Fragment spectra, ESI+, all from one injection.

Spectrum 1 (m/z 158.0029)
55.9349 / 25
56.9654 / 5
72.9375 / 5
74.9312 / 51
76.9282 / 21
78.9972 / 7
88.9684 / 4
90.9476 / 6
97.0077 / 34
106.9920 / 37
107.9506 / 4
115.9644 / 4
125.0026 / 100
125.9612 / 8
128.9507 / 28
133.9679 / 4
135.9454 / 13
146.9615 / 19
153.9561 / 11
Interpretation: Unknown. RT = 178 s

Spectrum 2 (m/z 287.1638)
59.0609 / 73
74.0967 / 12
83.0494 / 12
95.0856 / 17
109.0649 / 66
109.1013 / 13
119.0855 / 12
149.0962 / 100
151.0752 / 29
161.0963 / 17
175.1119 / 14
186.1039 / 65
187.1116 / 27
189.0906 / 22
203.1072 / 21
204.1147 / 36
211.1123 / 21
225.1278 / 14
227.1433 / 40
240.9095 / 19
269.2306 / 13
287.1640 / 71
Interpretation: Ion formula C18H23O3+; adduct and structure open. RT = 198 s.
Annotated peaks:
  83.0494: C5H7O+
  95.0856: C7H11+ loss of C11H12O3
  109.0649: C7H9O+ loss of C11H14O2
  109.1013: C8H13+ loss of C10H10O3
  119.0855: C9H11+ loss of C9H12O3
  149.0962: C10H13O+ loss of C8H10O2
  151.0752: C9H11O2+ loss of C9H12O
  161.0963: C11H13O+ loss of C7H10O2
  175.1119: C12H15O+ loss of C6H8O2
  186.1039: C13H14O+•
  187.1116: C13H15O+ loss of C5H8O2
  189.0906: C12H13O2+ loss of C6H10O
  203.1072: C13H15O2+ loss of C5H8O
  204.1147: C13H16O2+•
  211.1123: C15H15O+ loss of C3H8O2
  225.1278: C16H17O+ loss of C2H6O2
  227.1433: C16H19O+ loss of C2H4O2
  287.1640: precursor

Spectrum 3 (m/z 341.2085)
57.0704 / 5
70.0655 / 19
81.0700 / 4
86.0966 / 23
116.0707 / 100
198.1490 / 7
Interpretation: Likely formula C17H28N2O5 ([M+H]+, ion C17H29N2O5+). Class: Carboxylic acids and derivatives. RT = 199 s.
Possible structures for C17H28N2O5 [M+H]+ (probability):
  CCC(C)C(=O)C(=O)NC(C(=O)N1CCCC1C(=O)O)C(C)CC (in silico) 0.08
  CCC(C)C(NC(=O)C(=O)CC(C)C)C(=O)N1CCCC1C(=O)O (in silico) 0.03
  something else 0.89
Annotated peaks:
  57.0704: C4H9+
  70.0655: C4H8N+
  86.0966: C5H12N+
  116.0707: C5H10NO2+
  198.1490: C11H20NO2+ loss of C6H9NO3

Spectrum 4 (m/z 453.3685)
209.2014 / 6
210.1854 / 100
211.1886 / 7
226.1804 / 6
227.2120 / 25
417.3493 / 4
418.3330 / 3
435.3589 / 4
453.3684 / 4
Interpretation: Tentative composition C26H49N2O4+. RT = 224 s.
Annotated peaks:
  209.2014: C13H25N2+
  210.1854: C13H24NO+
  226.1804: C13H24NO2+
  227.2120: C13H27N2O+
  417.3493: C26H45N2O2+ loss of 2 H2O
  453.3684: precursor

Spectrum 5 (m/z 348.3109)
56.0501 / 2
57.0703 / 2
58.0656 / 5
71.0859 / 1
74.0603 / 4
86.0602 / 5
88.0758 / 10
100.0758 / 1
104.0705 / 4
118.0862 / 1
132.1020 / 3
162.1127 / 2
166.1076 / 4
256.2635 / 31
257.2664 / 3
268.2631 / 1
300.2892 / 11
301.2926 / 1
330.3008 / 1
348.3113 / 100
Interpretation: Ion formula C19H42NO4+; adduct and structure open. Class: Organonitrogen compounds. RT = 224 s.
Annotated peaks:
  56.0501: C3H6N+
  57.0703: C4H9+
  58.0656: C3H8N+
  74.0603: C3H8NO+
  86.0602: C4H8NO+
  88.0758: C4H10NO+
  104.0705: C4H10NO2+
  132.1020: C6H14NO2+
  162.1127: C7H16NO3+ loss of C12H26O
  166.1076: C6H16NO4+ loss of C13H26
  256.2635: C16H34NO+ loss of C3H8O3
  300.2892: C18H38NO2+ loss of CH4O2
  330.3008: C19H40NO3+ loss of H2O
  348.3113: precursor

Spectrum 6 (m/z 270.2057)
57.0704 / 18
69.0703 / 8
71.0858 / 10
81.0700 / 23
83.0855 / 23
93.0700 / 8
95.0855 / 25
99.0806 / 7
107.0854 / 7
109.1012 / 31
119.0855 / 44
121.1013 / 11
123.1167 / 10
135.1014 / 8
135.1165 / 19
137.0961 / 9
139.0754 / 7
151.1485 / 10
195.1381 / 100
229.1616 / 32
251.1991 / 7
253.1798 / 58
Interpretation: Likely formula C15H24O3 ([M+NH4]+, ion C15H28NO3+). RT = 230 s.
Annotated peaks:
  57.0704: C4H9+
  69.0703: C5H9+
  71.0858: C5H11+ loss of C10H17NO3
  81.0700: C6H9+ loss of C9H19NO3
  83.0855: C6H11+ loss of C9H17NO3
  93.0700: C7H9+ loss of C8H19NO3
  95.0855: C7H11+ loss of C8H17NO3
  99.0806: C6H11O+ loss of C9H17NO2
  107.0854: C8H11+ loss of C7H17NO3
  109.1012: C8H13+ loss of C7H15NO3
  119.0855: C9H11+ loss of C6H17NO3
  121.1013: C9H13+ loss of C6H15NO3
  123.1167: C9H15+ loss of C6H13NO3
  135.1014: C6H15O3+ loss of C9H13N
  135.1165: C10H15+ loss of C5H13NO3
  137.0961: C9H13O+ loss of C6H15NO2
  139.0754: C8H11O2+ loss of C7H17NO
  151.1485: C11H19+ loss of C4H9NO3
  195.1381: C12H19O2+ loss of C3H9NO
  253.1798: C15H25O3+ loss of NH3

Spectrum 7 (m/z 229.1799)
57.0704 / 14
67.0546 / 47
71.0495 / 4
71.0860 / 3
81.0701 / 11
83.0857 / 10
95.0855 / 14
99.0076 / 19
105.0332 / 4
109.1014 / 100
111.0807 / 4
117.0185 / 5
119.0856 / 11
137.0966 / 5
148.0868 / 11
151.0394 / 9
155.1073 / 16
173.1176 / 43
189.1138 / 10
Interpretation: Likely formula C13H24O3 ([M+H]+, ion C13H25O3+). RT = 257 s.
Possible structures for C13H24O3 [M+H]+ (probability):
  butyl 8-oxononanoate, CCCCOC(=O)CCCCCCC(C)=O 0.10
  5-(butoxymethyl)-3-butyloxolan-2-one, CCCCOCC1CC(CCCC)C(=O)O1 0.03
  something else 0.87
Annotated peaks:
  57.0704: C4H9+ loss of C9H16O3
  67.0546: C5H7+ loss of C8H18O3
  81.0701: C6H9+ loss of C7H16O3
  83.0857: C6H11+ loss of C7H14O3
  95.0855: C7H11+ loss of C6H14O3
  109.1014: C8H13+ loss of C5H12O3
  119.0856: C9H11+ loss of C4H14O3
  155.1073: C9H15O2+ loss of C4H10O
  173.1176: C9H17O3+ loss of C4H8

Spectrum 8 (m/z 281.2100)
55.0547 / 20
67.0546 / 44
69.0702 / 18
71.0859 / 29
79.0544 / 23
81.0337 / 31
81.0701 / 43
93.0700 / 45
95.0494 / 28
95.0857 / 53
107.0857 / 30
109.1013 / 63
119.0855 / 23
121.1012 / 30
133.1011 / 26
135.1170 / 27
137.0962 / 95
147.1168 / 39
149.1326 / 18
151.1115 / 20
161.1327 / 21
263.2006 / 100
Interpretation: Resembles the [M+H-2H2O]+ spectrum of FA 18:2;O3 (m/z 293.2111); the precursor differs by -C. That gives C17H29O3+. The formula is firmer than the structure. RT = 258 s.
Annotated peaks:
  55.0547: C4H7+
  67.0546: C5H7+
  69.0702: C5H9+
  71.0859: C5H11+
  79.0544: C6H7+
  81.0701: C6H9+
  93.0700: C7H9+ loss of C10H20O3
  95.0494: C6H7O+ loss of C11H22O2
  95.0857: C7H11+ loss of C10H18O3
  107.0857: C8H11+ loss of C9H18O3
  109.1013: C8H13+ loss of C9H16O3
  119.0855: C9H11+ loss of C8H18O3
  121.1012: C9H13+ loss of C8H16O3
  133.1011: C10H13+ loss of C7H16O3
  135.1170: C10H15+ loss of C7H14O3
  137.0962: C9H13O+ loss of C8H16O2
  147.1168: C11H15+ loss of C6H14O3
  149.1326: C11H17+ loss of C6H12O3
  151.1115: C10H15O+ loss of C7H14O2
  161.1327: C12H17+ loss of C5H12O3
  263.2006: C17H27O2+ loss of H2O

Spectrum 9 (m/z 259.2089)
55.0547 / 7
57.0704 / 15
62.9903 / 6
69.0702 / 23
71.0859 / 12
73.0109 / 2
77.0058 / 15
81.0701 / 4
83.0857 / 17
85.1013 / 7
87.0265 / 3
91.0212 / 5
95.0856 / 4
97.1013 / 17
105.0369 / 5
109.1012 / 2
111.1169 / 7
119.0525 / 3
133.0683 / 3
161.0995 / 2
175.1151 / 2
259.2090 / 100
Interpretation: Tentative composition C15H31OS+. RT = 270 s.
Annotated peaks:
  55.0547: C4H7+
  57.0704: C4H9+
  62.9903: CH3OS+ loss of C14H28
  69.0702: C5H9+ loss of C10H22OS
  71.0859: C5H11+ loss of C10H20OS
  73.0109: C3H5S+ loss of C12H26O
  77.0058: C2H5OS+ loss of C13H26
  81.0701: C6H9+ loss of C9H22OS
  83.0857: C6H11+ loss of C9H20OS
  85.1013: C6H13+ loss of C9H18OS
  87.0265: C4H7S+ loss of C11H24O
  91.0212: C3H7OS+ loss of C12H24
  95.0856: C7H11+ loss of C8H20OS
  97.1013: C7H13+ loss of C8H18OS
  105.0369: C4H9OS+ loss of C11H22
  109.1012: C8H13+ loss of C7H18OS
  111.1169: C8H15+ loss of C7H16OS
  119.0525: C5H11OS+ loss of C10H20
  133.0683: C6H13OS+ loss of C9H18
  161.0995: C8H17OS+ loss of C7H14
  175.1151: C9H19OS+ loss of C6H12
  259.2090: precursor

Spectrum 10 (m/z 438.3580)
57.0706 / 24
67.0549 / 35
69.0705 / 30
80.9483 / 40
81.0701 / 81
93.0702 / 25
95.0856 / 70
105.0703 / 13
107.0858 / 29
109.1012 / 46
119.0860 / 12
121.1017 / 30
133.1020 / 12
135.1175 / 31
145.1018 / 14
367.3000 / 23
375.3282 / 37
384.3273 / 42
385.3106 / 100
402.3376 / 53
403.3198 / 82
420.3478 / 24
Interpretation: Ion formula C26H48NO4+; adduct and structure open. RT = 284 s.
Annotated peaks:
  57.0706: C4H9+
  67.0549: C5H7+
  69.0705: C5H9+
  81.0701: C6H9+
  93.0702: C7H9+
  95.0856: C7H11+
  105.0703: C8H9+
  107.0858: C8H11+
  109.1012: C8H13+
  119.0860: C9H11+
  121.1017: C9H13+
  133.1020: C10H13+
  135.1175: C10H15+
  145.1018: C11H13+
  367.3000: C26H39O+ loss of H9NO3
  375.3282: C25H43O2+ loss of CH5NO2
  384.3273: C26H42NO+ loss of 3 H2O
  385.3106: C26H41O2+ loss of 2 H2O + NH3
  402.3376: C26H44NO2+ loss of 2 H2O
  403.3198: C26H43O3+ loss of H2O + NH3
  420.3478: C26H46NO3+ loss of H2O

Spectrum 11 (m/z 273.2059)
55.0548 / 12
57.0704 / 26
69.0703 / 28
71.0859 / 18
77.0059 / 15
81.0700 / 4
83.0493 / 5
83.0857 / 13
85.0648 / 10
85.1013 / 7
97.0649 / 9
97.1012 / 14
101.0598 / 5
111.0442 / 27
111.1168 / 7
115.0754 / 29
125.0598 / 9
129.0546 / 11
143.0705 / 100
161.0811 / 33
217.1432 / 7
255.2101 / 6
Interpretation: Likely formula C15H28O4 ([M+H]+, ion C15H29O4+). Class: Fatty Acyls. RT = 289 s.
Annotated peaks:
  55.0548: C4H7+
  57.0704: C4H9+
  69.0703: C5H9+
  71.0859: C5H11+
  81.0700: C6H9+ loss of C9H20O4
  83.0493: C5H7O+ loss of C10H22O3
  83.0857: C6H11+ loss of C9H18O4
  85.0648: C5H9O+ loss of C10H20O3
  85.1013: C6H13+ loss of C9H16O4
  97.0649: C6H9O+ loss of C9H20O3
  97.1012: C7H13+ loss of C8H16O4
  101.0598: C5H9O2+ loss of C10H20O2
  111.0442: C6H7O2+ loss of C9H22O2
  111.1168: C8H15+ loss of C7H14O4
  115.0754: C6H11O2+ loss of C9H18O2
  125.0598: C7H9O2+ loss of C8H20O2
  129.0546: C6H9O3+ loss of C9H20O
  143.0705: C7H11O3+ loss of C8H18O
  161.0811: C7H13O4+ loss of C8H16
  217.1432: C11H21O4+ loss of C4H8

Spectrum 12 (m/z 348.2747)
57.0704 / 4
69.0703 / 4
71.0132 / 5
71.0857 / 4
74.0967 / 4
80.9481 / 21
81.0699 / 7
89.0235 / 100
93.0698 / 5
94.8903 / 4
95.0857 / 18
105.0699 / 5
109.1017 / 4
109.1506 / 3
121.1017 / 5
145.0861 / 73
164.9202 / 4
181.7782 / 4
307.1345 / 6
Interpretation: Likely formula C18H34O5 ([M+NH4]+, ion C18H38NO5+). RT = 299 s.
Annotated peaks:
  57.0704: C4H9+
  71.0132: C3H3O2+
  81.0699: C6H9+
  89.0235: C3H5O3+
  93.0698: C7H9+
  95.0857: C7H11+
  105.0699: C8H9+
  121.1017: C9H13+
  145.0861: C7H13O3+

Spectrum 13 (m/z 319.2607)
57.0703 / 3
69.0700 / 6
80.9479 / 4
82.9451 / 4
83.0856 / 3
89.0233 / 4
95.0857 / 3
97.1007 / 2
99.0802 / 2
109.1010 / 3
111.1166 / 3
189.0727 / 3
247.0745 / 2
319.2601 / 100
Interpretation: Ion formula C19H36NaO2+; adduct and structure open. This ion alone may not settle the call. RT = 305 s.
Annotated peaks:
  57.0703: C4H9+
  69.0700: C5H9+
  83.0856: C6H11+
  95.0857: C7H11+
  97.1007: C7H13+
  99.0802: C6H11O+
  109.1010: C8H13+
  111.1166: C8H15+
  319.2601: precursor

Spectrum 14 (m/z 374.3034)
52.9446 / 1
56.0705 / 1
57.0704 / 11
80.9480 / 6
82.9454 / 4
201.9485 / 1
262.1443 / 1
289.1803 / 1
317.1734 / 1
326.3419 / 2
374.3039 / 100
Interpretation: No annotation. RT = 319 s

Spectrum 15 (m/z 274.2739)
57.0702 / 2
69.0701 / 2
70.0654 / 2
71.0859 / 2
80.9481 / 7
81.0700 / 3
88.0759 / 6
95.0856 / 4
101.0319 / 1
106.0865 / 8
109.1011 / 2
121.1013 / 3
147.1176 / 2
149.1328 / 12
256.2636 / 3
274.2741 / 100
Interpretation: Ion formula C16H36NO2+; adduct and structure open. RT = 325 s.
Annotated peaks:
  57.0702: C4H9+
  69.0701: C5H9+
  71.0859: C5H11+
  81.0700: C6H9+ loss of C10H27NO2
  95.0856: C7H11+ loss of C9H25NO2
  109.1011: C8H13+ loss of C8H23NO2
  121.1013: C9H13+ loss of C7H23NO2
  149.1328: C11H17+ loss of C5H19NO2
  256.2636: C16H34NO+ loss of H2O
  274.2741: precursor

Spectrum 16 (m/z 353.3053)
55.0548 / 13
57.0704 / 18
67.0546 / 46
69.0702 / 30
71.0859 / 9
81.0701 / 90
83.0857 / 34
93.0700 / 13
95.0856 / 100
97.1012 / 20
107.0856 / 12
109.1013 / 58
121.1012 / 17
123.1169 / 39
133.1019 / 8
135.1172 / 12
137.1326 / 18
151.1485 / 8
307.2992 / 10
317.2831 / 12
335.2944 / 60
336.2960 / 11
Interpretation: Ion formula C22H41O3+; adduct and structure open. RT = 329 s.
Annotated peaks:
  55.0548: C4H7+
  57.0704: C4H9+
  67.0546: C5H7+
  69.0702: C5H9+
  71.0859: C5H11+
  81.0701: C6H9+
  83.0857: C6H11+
  93.0700: C7H9+
  95.0856: C7H11+
  97.1012: C7H13+
  107.0856: C8H11+
  109.1013: C8H13+
  121.1012: C9H13+
  123.1169: C9H15+
  133.1019: C10H13+
  135.1172: C10H15+
  137.1326: C10H17+
  151.1485: C11H19+
  307.2992: C21H39O+ loss of CH2O2
  317.2831: C22H37O+ loss of 2 H2O
  335.2944: C22H39O2+ loss of H2O

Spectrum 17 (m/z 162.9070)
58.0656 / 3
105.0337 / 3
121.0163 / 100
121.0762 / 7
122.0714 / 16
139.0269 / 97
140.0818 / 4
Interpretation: No annotation. RT = 349 s

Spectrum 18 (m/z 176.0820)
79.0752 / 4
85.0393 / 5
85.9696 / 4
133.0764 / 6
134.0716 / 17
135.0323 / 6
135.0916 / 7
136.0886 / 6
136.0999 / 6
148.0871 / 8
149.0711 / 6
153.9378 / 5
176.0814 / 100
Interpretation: Ion formula C9H10N3O+; adduct and structure open. RT = 362 s.
Annotated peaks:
  85.0393: C3H5N2O+ loss of C6H5N
  133.0764: C8H9N2+ loss of HNCO
  134.0716: C7H8N3+ loss of C2H2O
  148.0871: C8H10N3+ loss of CO
  149.0711: C8H9N2O+ loss of HCN
  176.0814: precursor

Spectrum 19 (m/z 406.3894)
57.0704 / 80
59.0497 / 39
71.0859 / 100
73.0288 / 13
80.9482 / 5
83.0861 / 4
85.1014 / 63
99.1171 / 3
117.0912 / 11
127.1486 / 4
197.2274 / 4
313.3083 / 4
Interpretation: Likely formula C23H48O4 ([M+NH4]+, ion C23H52NO4+). RT = 366 s.
Possible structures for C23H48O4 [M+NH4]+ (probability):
  CCCCCCCCCCCCCCOCC(C)OCC(C)OCC(C)O 0.48
  2-[2-(2-tetradecoxypropoxy)propoxy]propan-1-ol, CCCCCCCCCCCCCCOC(C)COC(C)COC(C)CO 0.04
  something else 0.48
Annotated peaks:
  57.0704: C4H9+
  59.0497: C3H7O+
  71.0859: C5H11+
  73.0288: C3H5O2+
  85.1014: C6H13+
  117.0912: C6H13O2+

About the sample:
Source given for the study: environmental samples
Mass spectrometer: Q Exactive
Preparation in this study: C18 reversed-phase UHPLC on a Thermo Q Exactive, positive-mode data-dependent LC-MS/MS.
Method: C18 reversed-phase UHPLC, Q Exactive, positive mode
Study: EMP 500 Metabolomics
Accession: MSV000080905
